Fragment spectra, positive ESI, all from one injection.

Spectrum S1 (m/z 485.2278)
122.0985 10
180.1011 25 C10H14NO2+
224.1056 8 C15H14NO+
225.1142 9
244.1334 11 C15H18NO2+
294.1457 7
295.1552 18 C19H21NO2+•
316.1862 7
350.1977 14 C22H26N2O2+•
363.2113 9
408.2039 10
423.2273 100 C25H31N2O4+
424.2343 33 C25H32N2O4+•
425.2450 6
439.2260 10
467.2178 52 C26H31N2O6+
468.2247 10 C26H32N2O6+•
485.2278 32 precursor
What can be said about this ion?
The ion is best explained as C26H33N2O7+. RT = 160 s

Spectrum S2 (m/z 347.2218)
131.0840 2
145.1017 3 C11H13+
147.1168 3 C11H15+
151.1112 2 C10H15O+
155.0817 2
157.1025 4
161.0966 2 C11H13O+
173.0951 9 C12H13O+
175.1123 2
181.1025 2
191.1076 4
251.1811 2
269.1851 2
293.1909 2
311.2003 8 C21H27O2+
329.2108 18 C21H29O3+
330.2148 3
347.2214 100 precursor
What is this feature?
Composition C21H31O4+; not identified further. Confidence 1.00. RT = 207 s.
Chance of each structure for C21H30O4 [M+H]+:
- 8% Corticosterone, CC12CCC(=O)C=C1CCC1C2C(O)CC2(C)C(C(=O)CO)CCC12
- 6% CC12CCC3C(C1CCC2=O)C1(CC2CC(=O)CCC23C)OCCO1
- 4% CC12OCC3OC4(O1)C1CC=C5CC(O)CCC5(C)C1CCC4(C)C32
- 82% other

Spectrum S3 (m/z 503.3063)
87.0436 5 C4H7O2+
89.0593 64 C4H9O2+ (*CCOCCO)
131.0702 5 C6H11O3+
133.0856 92 C6H13O3+ (*CCOCCOCCO)
134.0893 7
177.1117 58 C8H17O4+ (*CCOCCOCCOCCO)
178.1146 5
221.1382 18 C10H21O5+ (*CCOCCOCCOCCOCCO)
265.1649 9
309.1892 6
327.2020 4
459.2803 8 C20H43O11+
503.3062 100 precursor
Identity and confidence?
Neutral formula C22H46O12 ([M+H]+); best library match undecaethylene glycol, SMILES OCCOCCOCCOCCOCCOCCOCCOCCOCCOCCOCCO. Class: Organic oxygen compounds > Organooxygen compounds. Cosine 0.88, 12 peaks. RT = 168 s

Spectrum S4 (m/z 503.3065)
89.0593 74 C4H9O2+ (*CCOCCO)
133.0858 100 C6H13O3+ (*CCOCCOCCO)
134.0895 6
175.0948 5
177.1117 54 C8H17O4+ (*CCOCCOCCOCCO)
221.1393 18
265.1647 9 C12H25O6+ (*CCOCCOCCOCCOCCOCCO)
309.1908 4
371.2300 5
415.2554 4
459.2828 5
503.3058 94 precursor
Which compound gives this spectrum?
Putatively undecaethylene glycol (C22H46O12, [M+H]+): OCCOCCOCCOCCOCCOCCOCCOCCOCCOCCOCCO. (Organooxygen compounds). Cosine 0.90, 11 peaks. RT = 169 s

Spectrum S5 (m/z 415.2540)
87.0440 5 C4H7O2+
89.0593 80 C4H9O2+ (*CCOCCO)
133.0859 97 C6H13O3+ (*CCOCCOCCO)
134.0892 5
177.1118 50 C8H17O4+ (*CCOCCOCCOCCO)
221.1369 15 C10H21O5+ (*CCOCCOCCOCCOCCO)
265.1628 5
283.1731 4
327.2014 8 C14H31O8+ (*OCCOCCOCCOCCOCCOCCOCCO)
371.2294 8
415.2533 100 precursor
What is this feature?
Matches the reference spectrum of Nonaethylene glycol. Formula C18H38O10, ion [M+H]+, structure O(CCOCCO)CCOCCOCCOCCOCCOCCOCCO. Compound class: Organic oxygen compounds > Organooxygen compounds. RT = 157 s

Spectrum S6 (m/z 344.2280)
89.0596 25 C4H9O2+ (*CCOCCO)
133.0858 29 C6H13O3+ (*CCOCCOCCO)
177.1123 13 C8H17O4+ (*CCOCCOCCOCCO)
327.2015 100 C14H31O8+
328.2043 14
344.2283 9 precursor
Which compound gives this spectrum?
heptaethylene glycol, OCCOCCOCCOCCOCCOCCOCCO; C14H30O8, [M+NH4]+. No standard was run. Likely class: Organooxygen compounds. Confidence 0.97. RT = 139 s.
Chance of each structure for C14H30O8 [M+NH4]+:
- 97% heptaethylene glycol, OCCOCCOCCOCCOCCOCCOCCO
- 3% other

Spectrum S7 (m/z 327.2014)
86.0965 5
89.0593 100 C4H9O2+ (*CCOCCO)
116.0707 21
133.0857 88 C6H13O3+ (*CCOCCOCCO)
134.0882 6
177.1117 42 C8H17O4+ (*CCOCCOCCOCCO)
178.1168 5
185.1625 10
213.1591 8
283.1749 8 C12H27O7+
327.2010 99 precursor
Best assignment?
heptaethylene glycol, OCCOCCOCCOCCOCCOCCOCCO; C14H30O8, [M+H]+. No standard was run. Likely class: Organooxygen compounds. Confidence 0.94. RT = 141 s.
Chance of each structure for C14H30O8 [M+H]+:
- 94% heptaethylene glycol, OCCOCCOCCOCCOCCOCCOCCO
- 6% other

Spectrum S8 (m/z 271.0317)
92.0489 15 C6H6N+ (*c1ccc(N)cc1)
108.0439 17 C6H6NO+
116.0279 5 C3H6N3S+
156.0112 100 C6H6NO2S+ (*S(=O)(=O)c1ccc(N)cc1)
157.0132 8
271.0320 54 precursor
What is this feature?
[M+H]+ of sulfamethizole (C9H10N4O2S2); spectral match. Cc1nnc(NS(=O)(=O)c2ccc(N)cc2)s1 Isomers are not excluded. Belongs to Benzene and substituted derivatives. RT = 148 s

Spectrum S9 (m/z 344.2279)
89.0592 25 C4H9O2+ (*CCOCCO)
133.0854 34 C6H13O3+ (*CCOCCOCCO)
177.1113 13 C8H17O4+ (*CCOCCOCCOCCO)
221.1370 4
283.1720 5
327.2011 100 C14H31O8+
328.2051 16
344.2280 8 precursor
Annotation?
heptaethylene glycol, OCCOCCOCCOCCOCCOCCOCCO; C14H30O8, [M+NH4]+. No standard was run. Likely class: Organooxygen compounds. Confidence 0.97. RT = 138 s.
Chance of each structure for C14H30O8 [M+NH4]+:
- 97% heptaethylene glycol, OCCOCCOCCOCCOCCOCCOCCO
- 3% other

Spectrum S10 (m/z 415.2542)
87.0437 4 C4H7O2+
89.0594 77 C4H9O2+ (*CCOCCO)
131.0691 4 C6H11O3+
133.0860 92 C6H13O3+ (*CCOCCOCCO)
134.0886 7
177.1125 48 C8H17O4+ (*CCOCCOCCOCCO)
221.1374 14 C10H21O5+ (*CCOCCOCCOCCOCCO)
265.1634 8 C12H25O6+ (*CCOCCOCCOCCOCCOCCO)
283.1748 5 C12H27O7+ (*OCCOCCOCCOCCOCCOCCO)
327.2031 5
371.2280 7
415.2536 100 precursor
Which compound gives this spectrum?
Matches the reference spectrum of Nonaethylene glycol. Formula C18H38O10, ion [M+H]+, structure OCCOCCOCCOCCOCCOCCOCCOCCOCCO. Isomers are not excluded. Belongs to Organic oxygen compounds > Organooxygen compounds. RT = 154 s

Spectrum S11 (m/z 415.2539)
87.0438 4 C4H7O2+
89.0596 87 C4H9O2+ (*CCOCCO)
133.0858 95 C6H13O3+ (*CCOCCOCCO)
134.0900 5
177.1123 50 C8H17O4+ (*CCOCCOCCOCCO)
221.1386 12 C10H21O5+ (*CCOCCOCCOCCOCCO)
265.1678 4
327.2008 6 C14H31O8+ (*OCCOCCOCCOCCOCCOCCOCCO)
371.2300 7
415.2538 100 precursor
Best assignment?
Nonaethylene glycol, C18H38O10, [M+H]+, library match (level 2). SMILES OCCOCCOCCOCCOCCOCCOCCOCCOCCO. (Organic oxygen compounds > Organooxygen compounds). RT = 155 s

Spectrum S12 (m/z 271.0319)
92.0495 13 C6H6N+ (*c1ccc(N)cc1)
108.0449 17 C6H6NO+
116.0285 7
156.0111 100 C6H6NO2S+ (*S(=O)(=O)c1ccc(N)cc1)
157.0129 11
271.0316 52 precursor
Which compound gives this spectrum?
Putatively sulfamethizole (C9H10N4O2S2, [M+H]+): Cc1nnc(NS(=O)(=O)c2ccc(N)cc2)s1. Class: Benzenoids > Benzene and substituted derivatives. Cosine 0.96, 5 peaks. RT = 150 s

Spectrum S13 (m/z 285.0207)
92.0488 15 C6H6N+
108.0439 21 C6H6NO+
130.0159 4 C4H5ClN3+
156.0110 100 C6H6NO2S+
157.0124 7
285.0224 39 precursor
What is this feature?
Neutral formula C10H9ClN4O2S ([M+H]+); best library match Sulfachloropyridazine, SMILES Nc1ccc(S(=O)(=O)Nc2ccc(Cl)nn2)cc1. Could also be Sulfaclozine (Nc1ccc(S(=O)(=O)Nc2cncc(Cl)n2)cc1). Belongs to Benzenoids > Benzene and substituted derivatives. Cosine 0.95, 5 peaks. RT = 166 s

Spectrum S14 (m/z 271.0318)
92.0490 13 C6H6N+ (*c1ccc(N)cc1)
108.0440 16 C6H6NO+
156.0112 100 C6H6NO2S+ (*S(=O)(=O)c1ccc(N)cc1)
157.0146 9
271.0313 51 precursor
Which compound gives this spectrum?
[M+H]+, C9H10N4O2S2, Cc1nnc(NS(=O)(=O)c2ccc(N)cc2)s1, sulfamethizole [level 2]. Compound class: Benzene and substituted derivatives. RT = 148 s

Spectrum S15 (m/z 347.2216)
95.0878 2
107.0871 2
135.0791 2 C9H11O+
145.0996 2
147.1153 1
161.0959 2 C11H13O+
169.0983 2
173.0960 12 C12H13O+
191.1094 2
251.1803 2
259.1686 1 C17H23O2+
269.1893 3 C19H25O+
271.1697 2
293.1919 2
311.2006 7 C21H27O2+
329.2099 16 C21H29O3+
330.2191 2 C21H30O3+•
347.2208 100 precursor
Identity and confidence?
Composition C21H31O4+; not identified further. Likely class: Steroids and steroid derivatives. Confidence 1.00. RT = 206 s.
Chance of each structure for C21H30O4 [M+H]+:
- 10% 19-Hydroxydeoxycorticosterone, CC12CCC3C(CCC4=CC(=O)CCC43CO)C1CCC2C(=O)CO
- 90% other

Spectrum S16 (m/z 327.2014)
89.0594 96 C4H9O2+ (*CCOCCO)
107.0695 5 C4H11O3+ (*OCCOCCO)
116.0718 8
133.0856 78 C6H13O3+ (*CCOCCOCCO)
134.0886 6
177.1123 33 C8H17O4+ (*CCOCCOCCOCCO)
185.1658 7
213.1607 5
221.1383 7 C10H21O5+ (*CCOCCOCCOCCOCCO)
239.1490 5 C10H23O6+ (*OCCOCCOCCOCCOCCO)
283.1732 7
327.2014 100 precursor
Annotation?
heptaethylene glycol, OCCOCCOCCOCCOCCOCCOCCO; C14H30O8, [M+H]+. No standard was run. Likely class: Organooxygen compounds. Confidence 0.96. RT = 139 s.
Chance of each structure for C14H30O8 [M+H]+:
- 96% heptaethylene glycol, OCCOCCOCCOCCOCCOCCOCCO
- 4% other

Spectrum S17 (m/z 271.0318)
92.0492 12 C6H6N+ (*c1ccc(N)cc1)
108.0440 15 C6H6NO+
156.0112 100 C6H6NO2S+ (*S(=O)(=O)c1ccc(N)cc1)
157.0135 8
271.0319 53 precursor
Annotation?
Level 2: sulfamethizole | C9H10N4O2S2 | [M+H]+ | Cc1nnc(NS(=O)(=O)c2ccc(N)cc2)s1 A positional isomer or stereoisomer could give the same spectrum. Belongs to Benzenoids > Benzene and substituted derivatives. RT = 149 s

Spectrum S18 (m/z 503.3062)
87.0440 6 C4H7O2+
89.0594 71 C4H9O2+ (*CCOCCO)
131.0702 4 C6H11O3+
133.0857 100 C6H13O3+ (*CCOCCOCCO)
134.0891 7
177.1118 60 C8H17O4+ (*CCOCCOCCOCCO)
178.1156 6
221.1380 20 C10H21O5+ (*CCOCCOCCOCCOCCO)
265.1641 9 C12H25O6+ (*CCOCCOCCOCCOCCOCCO)
283.1749 5 C12H27O7+ (*OCCOCCOCCOCCOCCOCCO)
309.1906 5
327.1996 4 C14H31O8+ (*OCCOCCOCCOCCOCCOCCOCCO)
415.2526 4
459.2792 6
503.3062 99 precursor
Which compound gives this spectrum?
Neutral formula C22H46O12 ([M+H]+); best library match undecaethylene glycol, SMILES OCCOCCOCCOCCOCCOCCOCCOCCOCCOCCOCCO. A positional isomer or stereoisomer could give the same spectrum. Class: Organic oxygen compounds / Organooxygen compounds. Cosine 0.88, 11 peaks. RT = 167 s

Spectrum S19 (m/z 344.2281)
89.0595 24 C4H9O2+ (*CCOCCO)
133.0856 26 C6H13O3+ (*CCOCCOCCO)
177.1123 13 C8H17O4+ (*CCOCCOCCOCCO)
327.2012 100 C14H31O8+
328.2051 14
344.2259 9 precursor
Best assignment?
heptaethylene glycol, OCCOCCOCCOCCOCCOCCOCCO; C14H30O8, [M+NH4]+. No standard was run. Likely class: Organooxygen compounds. Confidence 0.97. RT = 141 s.
Chance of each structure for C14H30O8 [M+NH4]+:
- 97% heptaethylene glycol, OCCOCCOCCOCCOCCOCCOCCO
- 3% other

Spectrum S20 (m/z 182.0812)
115.0575 4
136.0341 4
136.0746 85 C8H10NO+
158.9742 5
164.0707 100 C9H10NO2+
165.0799 7
167.0657 8
178.9899 7
182.0809 12 precursor
Annotation?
C9H12NO3+; most likely C9H11NO3 as [M+H]+. No structure assigned. Confidence 0.97. RT = 181 s

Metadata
Organism or sample type: Homo sapiens
Acquired on: maXis
Study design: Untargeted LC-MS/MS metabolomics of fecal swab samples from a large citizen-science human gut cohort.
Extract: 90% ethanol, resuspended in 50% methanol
Material: feces
Dataset: AmericanGut3K dataset
